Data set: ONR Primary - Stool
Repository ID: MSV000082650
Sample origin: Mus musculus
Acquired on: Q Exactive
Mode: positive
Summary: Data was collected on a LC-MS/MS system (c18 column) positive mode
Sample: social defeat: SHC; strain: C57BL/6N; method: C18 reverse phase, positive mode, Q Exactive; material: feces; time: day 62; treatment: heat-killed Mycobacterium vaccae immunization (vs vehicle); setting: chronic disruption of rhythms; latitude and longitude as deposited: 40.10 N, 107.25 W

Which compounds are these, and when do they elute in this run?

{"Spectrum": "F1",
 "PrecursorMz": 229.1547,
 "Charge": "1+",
 "ms2": [[229.155, 100, "precursor"], [142.086, 17, "C7H12NO2+ (loss of C4H9NO)"], [70.065, 15, "C4H8N+"], [100.076, 12, "C5H10NO+"], [60.081, 4, "C3H10N+"], [124.076, 2, "C7H10NO+"], [58.066, 2, "C3H8N+"], [114.091, 1, "C6H12NO+"], [170.081, 1, "C8H12NO3+ (loss of C3H9N)"], [184.058, 1]]}
Composition C11H21N2O3+; not identified further. Likely class: Carboxylic acids and derivatives. Estimated probability 0.99. Retention time: 0.3 min.

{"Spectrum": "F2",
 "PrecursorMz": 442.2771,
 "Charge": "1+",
 "ms2": [[442.278, 100, "precursor"], [70.065, 99, "C4H8N+"], [255.145, 37, "C11H19N4O3+"], [175.119, 24, "C6H15N4O2+"], [140.082, 22, "C6H10N3O+"], [158.092, 18, "C6H12N3O2+"], [86.097, 14, "C5H12N+"], [115.086, 9, "C5H11N2O+"], [112.087, 9, "C5H10N3+"], [143.118, 9, "C7H15N2O+"]]}
Ion C19H36N7O5+, likely [M+H]+ of C19H35N7O5; structure open. Likely class: Polypeptides. Estimated probability 0.98. Retention time: 0.6 min.

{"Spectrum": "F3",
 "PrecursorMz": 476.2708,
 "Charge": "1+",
 "ms2": [[86.097, 100, "C5H12N+"], [234.145, 100, "C9H20N3O4+"], [215.139, 98, "C10H19N2O3+"], [129.102, 96, "C6H13N2O+"], [84.081, 77, "C5H10N+"], [476.273, 64, "precursor"], [147.113, 51, "C6H15N2O2+"], [130.086, 44, "C6H12NO2+"], [197.129, 40, "C10H17N2O2+"], [458.259, 33]]}
Ion C20H38N5O8+, likely [M+H]+ of C20H37N5O8; structure open. Likely class: Polypeptides. Estimated probability 1.00. Retention time: 0.5 min.
Candidates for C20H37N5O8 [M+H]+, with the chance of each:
  CCC(C)C(NC(=O)C(N)CCC(=O)O)C(=O)NC(CO)C(=O)NC(CCCCN)C(=O)O (in silico) (0.08)
  CC(C)CC(NC(=O)C(N)CCC(=O)O)C(=O)NC(CO)C(=O)NC(CCCCN)C(=O)O (in silico) (0.04)
  not listed (0.88)

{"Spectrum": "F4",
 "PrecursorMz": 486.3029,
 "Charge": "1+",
 "ms2": [[70.065, 100, "C4H8N+"], [486.304, 86, "precursor"], [255.144, 53, "C11H19N4O3+"], [187.144, 45, "C9H19N2O2+"], [175.119, 31, "C6H15N4O2+"], [140.082, 26, "C6H10N3O+"], [272.172, 19, "C11H22N5O3+"], [86.097, 17, "C5H12N+"], [115.087, 8, "C5H11N2O+"], [158.093, 7, "C6H12N3O2+"]]}
Ion C21H40N7O6+, likely [M+H]+ of C21H39N7O6; structure open. Likely class: Polypeptides. Estimated probability 0.99. Retention time: 0.5 min.

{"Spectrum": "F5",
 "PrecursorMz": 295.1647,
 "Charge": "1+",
 "ms2": [[136.076, 100, "C8H10NO+"], [120.081, 46, "C8H10N+"], [166.086, 28, "C9H12NO2+"], [84.045, 8, "C4H6NO+"], [86.097, 7, "C5H12N+"], [119.049, 7, "C8H7O+"], [260.318, 4]]}
[M+H]+ of C15H22N2O4. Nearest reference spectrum H-Tyr-Leu-OH, CC(C)CC(NC(=O)C(N)Cc1ccc(O)cc1)C(=O)O; the fit is partial, so an isomer is as likely. Retention time: 1.5 min.

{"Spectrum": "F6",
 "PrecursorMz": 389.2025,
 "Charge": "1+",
 "ms2": [[86.097, 100, "C5H12N+"], [148.061, 40, "C5H10NO4+"], [196.144, 32, "C10H18N3O+"], [197.129, 28, "C10H17N2O2+"], [84.044, 27, "C4H6NO+"], [131.118, 25, "C6H15N2O+"], [129.102, 23, "C6H13N2O+"], [130.086, 21, "C6H12NO2+"], [84.081, 20, "C5H10N+"], [242.150, 19, "C11H20N3O3+"]]}
Ion C16H29N4O7+, likely [M+H]+ of C16H28N4O7; structure open. Likely class: Polypeptides. Estimated probability 0.95. Retention time: 0.5 min.

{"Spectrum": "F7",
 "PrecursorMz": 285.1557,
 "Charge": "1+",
 "ms2": [[285.156, 100, "precursor"], [180.114, 58, "C9H14N3O+"], [70.065, 58, "C4H8N+"], [187.108, 31, "C8H15N2O3+ (loss of C4H6N2O)"], [72.081, 28, "C4H10N+"], [243.145, 28, "C10H19N4O3+ (loss of C2H2O)"], [84.081, 22, "C5H10N+"], [198.124, 21, "C9H16N3O2+ (loss of C3H5NO2)"], [110.072, 21, "C5H8N3+"], [185.092, 17, "C8H13N2O3+"]]}
Ion C12H21N4O4+, likely [M+H]+ of C12H20N4O4; structure open. Estimated probability 0.74. Retention time: 0.4 min.
Candidates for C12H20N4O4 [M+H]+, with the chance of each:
  CC(=O)NC(CCCN=C1NC(=O)C(C)N1C)C(=O)O (in silico) (0.13)
  not listed (0.87)

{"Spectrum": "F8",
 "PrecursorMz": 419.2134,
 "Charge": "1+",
 "ms2": [[86.096, 100, "C5H12N+"], [201.087, 28, "C8H13N2O4+"], [173.092, 22, "C7H13N2O3+"], [219.134, 18, "C9H19N2O4+"], [72.081, 14, "C4H10N+"], [102.055, 8, "C4H8NO2+"], [74.060, 7, "C3H8NO+"], [70.065, 7, "C4H8N+"], [201.125, 6], [185.165, 6, "C10H21N2O+"]]}
Ion C17H31N4O8+, likely [M+H]+ of C17H30N4O8; structure open. Likely class: Polypeptides. Estimated probability 0.93. Retention time: 0.6 min.

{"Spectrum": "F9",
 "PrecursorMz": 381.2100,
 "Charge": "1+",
 "ms2": [[381.211, 100, "precursor"], [120.081, 52, "C8H10N+"], [169.058, 36, "C5H10N2NaO3+"], [151.048, 30, "C5H8N2NaO2+"], [152.032, 22, "C5H7NNaO3+"], [249.124, 20, "C13H17N2O3+"], [336.189, 19, "C15H27N3NaO4+ (loss of CH3NO)"], [364.188, 13], [253.152, 12, "C11H22N2NaO3+"], [277.119, 8]]}
Ion C16H30N4NaO5+, likely [M+Na]+ of C16H30N4O5; structure open. Estimated probability 0.91. Retention time: 0.5 min.

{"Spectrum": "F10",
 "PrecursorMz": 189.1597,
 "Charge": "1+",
 "ms2": [[84.081, 100, "C5H10N+"], [130.086, 81, "C6H12NO2+ (loss of C3H9N)"], [147.025, 53], [189.160, 38, "precursor"], [60.081, 36, "C3H10N+"], [72.081, 22, "C4H10N+"], [119.030, 17], [100.076, 15, "C5H10NO+ (loss of C4H11NO)"], [129.102, 14, "C6H13N2O+ (loss of C3H8O)"], [161.052, 13]]}
Composition C9H21N2O2+; not identified further. Likely class: Carboxylic acids and derivatives. Estimated probability 1.00. Retention time: 0.3 min.

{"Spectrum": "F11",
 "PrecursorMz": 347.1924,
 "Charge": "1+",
 "ms2": [[72.081, 100, "C4H10N+"], [118.086, 85, "C5H12NO2+"], [86.096, 66, "C5H12N+"], [84.081, 52, "C5H10N+"], [173.128, 44, "C8H17N2O2+"], [147.113, 41, "C6H15N2O2+"], [140.071, 39, "C7H10NO2+"], [84.044, 38, "C4H6NO+"], [187.144, 35, "C9H19N2O2+"], [130.086, 30, "C6H12NO2+"]]}
Ion formula probably C14H27N4O6+. Estimated probability 0.61. Retention time: 0.4 min.

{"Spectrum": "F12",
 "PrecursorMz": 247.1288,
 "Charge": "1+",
 "ms2": [[86.097, 100, "C5H12N+"], [201.124, 49, "C9H17N2O3+ (loss of CH2O2)"], [132.102, 29, "C6H14NO2+"], [70.029, 28, "C3H4NO+"], [247.128, 12, "precursor"], [74.024, 9, "C2H4NO2+"], [183.930, 7]]}
Ion C10H19N2O5+, likely [M+H]+ of C10H18N2O5; structure open. Estimated probability 0.99. Retention time: 0.9 min.
Candidates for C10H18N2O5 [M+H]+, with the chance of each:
  beta-Aspartylleucine, CC(C)CC(NC(=O)CC(N)C(=O)O)C(=O)O (0.43)
  Asp-Ile, CCC(C)C(NC(=O)C(N)CC(=O)O)C(=O)O (0.03)
  not listed (0.54)

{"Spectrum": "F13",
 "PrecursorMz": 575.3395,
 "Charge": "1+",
 "ms2": [[201.123, 100, "C9H17N2O3+"], [86.096, 96, "C5H12N+"], [229.118, 91, "C10H17N2O4+"], [234.145, 87, "C9H20N3O4+"], [129.102, 76, "C6H13N2O+"], [72.081, 75, "C4H10N+"], [147.113, 56, "C6H15N2O2+"], [84.081, 49, "C5H10N+"], [575.340, 31, "precursor"], [130.086, 29, "C6H12NO2+"]]}
Ion C25H47N6O9+, likely [M+H]+ of C25H46N6O9; structure open. Likely class: Carboxylic acids and derivatives. Estimated probability 1.00. Retention time: 0.5 min.
Candidates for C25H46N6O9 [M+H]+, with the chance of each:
  CCC(C)C(NC(=O)C(CCC(=O)O)NC(=O)C(N)C(C)C)C(=O)NC(CO)C(=O)NC(CCCCN)C(=O)O (in silico) (0.13)
  not listed (0.87)

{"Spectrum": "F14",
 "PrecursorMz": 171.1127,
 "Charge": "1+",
 "ms2": [[86.097, 100, "C5H12N+ (loss of C3H3NO2)"], [143.118, 22, "C7H15N2O+ (loss of CO)"], [89.071, 19, "C3H9N2O+ (loss of C5H6O)"], [72.045, 16, "C3H6NO+ (loss of C5H9NO)"], [72.081, 12, "C4H10N+ (loss of C4H5NO2)"], [148.977, 6]]}
Composition C8H15N2O2+; not identified further. Estimated probability 1.00. Retention time: 0.6 min.
Candidates, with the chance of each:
  Gly-Ile, CCC(C)C(NC(=O)CN)C(=O)O as [M+H-H2O]+ (0.30)
  CCC(C)C1NC(=O)CNC1=O as [M+H]+ (0.07)
  Gly-Leu, CC(C)CC(NC(=O)CN)C(=O)O as [M+H-H2O]+ (0.03)
  not listed (0.60)

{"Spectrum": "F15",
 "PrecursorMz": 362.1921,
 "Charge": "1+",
 "ms2": [[86.097, 100, "C5H12N+"], [215.139, 36, "C10H19N2O3+"], [243.133, 18], [102.055, 13, "C4H8NO2+"], [201.124, 12, "C9H17N2O3+"], [120.065, 10, "C4H10NO3+"], [213.087, 9, "C9H13N2O4+"], [231.098, 9, "C9H15N2O5+"], [87.100, 8], [84.045, 5, "C4H6NO+"]]}
Ion C15H28N3O7+, likely [M+H]+ of C15H27N3O7; structure open. Likely class: Polypeptides. Estimated probability 0.99. Retention time: 0.6 min.
Candidates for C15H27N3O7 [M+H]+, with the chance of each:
  Leu-Glu-Thr, CC(C)CC(N)C(=O)NC(CCC(=O)O)C(=O)NC(C(=O)O)C(C)O (0.12)
  Ile-Glu-Thr, CCC(C)C(N)C(=O)NC(CCC(=O)O)C(=O)NC(C(=O)O)C(C)O (0.07)
  not listed (0.81)

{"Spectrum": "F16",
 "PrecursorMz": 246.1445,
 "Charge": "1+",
 "ms2": [[166.086, 100, "C9H12NO2+ (loss of CH8N2O2)"], [86.096, 96, "C5H12N+"], [212.091, 66], [141.102, 63, "C7H13N2O+"], [187.108, 54, "C8H15N2O3+ (loss of C2H5NO)"], [87.055, 47, "C3H7N2O+"], [200.126, 44], [229.118, 41, "C10H17N2O4+ (loss of NH3)"], [132.102, 32, "C6H14NO2+"], [84.081, 28, "C5H10N+"]]}
Ion C10H20N3O4+, likely [M+H]+ of C10H19N3O4; structure open. Likely class: Carboxylic acids and derivatives. Estimated probability 0.95. Retention time: 0.5 min.
Candidates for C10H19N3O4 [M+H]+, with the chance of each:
  Asparaginyl-Isoleucine, CCC(C)C(NC(=O)C(N)CC(N)=O)C(=O)O (0.18)
  Asn-Leu, CC(C)CC(NC(=O)C(N)CC(N)=O)C(=O)O (0.04)
  not listed (0.78)

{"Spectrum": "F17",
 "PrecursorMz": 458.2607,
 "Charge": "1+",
 "ms2": [[70.065, 100, "C4H8N+"], [169.097, 39, "C8H13N2O2+"], [141.102, 38, "C7H13N2O+"], [345.177, 35, "C14H25N4O6+"], [86.097, 28, "C5H12N+"], [211.144, 20, "C11H19N2O2+"], [458.262, 19, "precursor"], [183.150, 17, "C10H19N2O+"], [159.076, 15, "C6H11N2O3+"], [226.119, 14, "C10H16N3O3+"]]}
Ion C20H36N5O7+, likely [M+H]+ of C20H35N5O7; structure open. Estimated probability 0.95. Retention time: 0.6 min.

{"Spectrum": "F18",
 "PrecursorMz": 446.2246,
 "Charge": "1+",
 "ms2": [[230.077, 100, "C8H12N3O5+"], [72.081, 60, "C4H10N+"], [185.056, 25, "C7H9N2O4+"], [88.039, 18, "C3H6NO2+"], [86.096, 12, "C5H12N+"], [217.155, 11, "C10H21N2O3+"], [212.067, 10, "C8H10N3O4+"], [213.051, 8, "C8H9N2O5+"], [329.145, 7, "C13H21N4O6+"], [202.082, 7, "C7H12N3O4+"]]}
Ion C18H32N5O8+, likely [M+H]+ of C18H31N5O8; structure open. Estimated probability 0.98. Retention time: 1.0 min.
Candidates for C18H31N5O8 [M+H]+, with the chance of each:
  CC(C)C(NC(=O)C(NC(=O)C(CC(N)=O)NC(=O)C(N)CC(=O)O)C(C)C)C(=O)O (in silico) (0.18)
  not listed (0.82)

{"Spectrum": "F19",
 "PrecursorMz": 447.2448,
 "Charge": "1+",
 "ms2": [[86.096, 100, "C5H12N+"], [72.081, 75, "C4H10N+"], [229.118, 73, "C10H17N2O4+"], [201.123, 58, "C9H17N2O3+"], [219.134, 43, "C9H19N2O4+"], [102.055, 12, "C4H8NO2+"], [106.050, 6, "C3H8NO3+"], [197.128, 6, "C10H17N2O2+"]]}
Ion C19H35N4O8+, likely [M+H]+ of C19H34N4O8; structure open. Likely class: Polypeptides. Estimated probability 1.00. Retention time: 1.2 min.
Candidates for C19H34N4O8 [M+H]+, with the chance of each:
  CCC(C)C(NC(=O)C(CCC(=O)O)NC(=O)C(N)C(C)C)C(=O)NC(CO)C(=O)O (in silico) (0.16)
  not listed (0.84)
